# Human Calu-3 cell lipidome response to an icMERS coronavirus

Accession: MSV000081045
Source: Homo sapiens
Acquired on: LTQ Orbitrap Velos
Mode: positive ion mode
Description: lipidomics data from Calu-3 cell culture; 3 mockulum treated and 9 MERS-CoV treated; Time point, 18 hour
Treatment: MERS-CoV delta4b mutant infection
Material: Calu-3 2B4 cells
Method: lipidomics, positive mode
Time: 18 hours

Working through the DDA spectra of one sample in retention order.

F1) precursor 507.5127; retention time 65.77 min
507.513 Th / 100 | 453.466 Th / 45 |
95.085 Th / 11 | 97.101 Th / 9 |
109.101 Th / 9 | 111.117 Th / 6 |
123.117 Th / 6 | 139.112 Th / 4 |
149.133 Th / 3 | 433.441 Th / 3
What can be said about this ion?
Tentative composition C34H67O2+.
Assigned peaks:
- 507.513: C34H67O2+ (precursor)
- 453.466: C30H61O2+
- 433.441: C30H57O+
- 149.133: C11H17+
- 139.112: C9H15O+
- 123.117: C9H15+
- 111.117: C8H15+
- 109.101: C8H13+
- 97.101: C7H13+
- 95.085: C7H11+

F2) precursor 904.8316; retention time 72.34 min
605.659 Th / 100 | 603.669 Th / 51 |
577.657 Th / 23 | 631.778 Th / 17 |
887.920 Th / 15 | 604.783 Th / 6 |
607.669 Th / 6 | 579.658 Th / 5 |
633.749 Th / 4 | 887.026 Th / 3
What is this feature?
The ion is C57H110NO6+. Likely class: Glycerolipids.
Assigned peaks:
- 605.659: C42H85O+

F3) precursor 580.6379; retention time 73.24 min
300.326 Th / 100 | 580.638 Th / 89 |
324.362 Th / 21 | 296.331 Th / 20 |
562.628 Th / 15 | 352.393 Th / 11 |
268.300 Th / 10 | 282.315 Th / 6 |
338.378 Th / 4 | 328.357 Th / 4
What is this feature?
C39H82NO+; most likely C39H81NO as [M+H]+. No structure assigned. Likely class: Organonitrogen compounds.
Assigned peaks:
- 580.638: C39H82NO+ (precursor)
- 562.628: C39H80N+
- 352.393: C24H50N+
- 338.378: C23H48N+
- 324.362: C22H46N+
- 300.326: C19H42NO+
- 296.331: C20H42N+
- 282.315: C19H40N+
- 268.300: C18H38N+

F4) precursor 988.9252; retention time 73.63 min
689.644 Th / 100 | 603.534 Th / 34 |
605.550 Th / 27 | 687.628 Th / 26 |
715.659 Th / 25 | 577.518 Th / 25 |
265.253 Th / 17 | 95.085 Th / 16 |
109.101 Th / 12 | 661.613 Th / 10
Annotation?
Lipid: TG 60:2 (C63H118O6, [M+NH4]+). Only the total of carbons and double bonds is known.
Assigned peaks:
- 715.659: C47H87O4+
- 689.644: C45H85O4+
- 687.628: C45H83O4+
- 661.613: C43H81O4+
- 605.550: C39H73O4+
- 603.534: C39H71O4+
- 577.518: C37H69O4+
- 265.253: C18H33O+
- 109.101: C8H13+
- 95.085: C7H11+
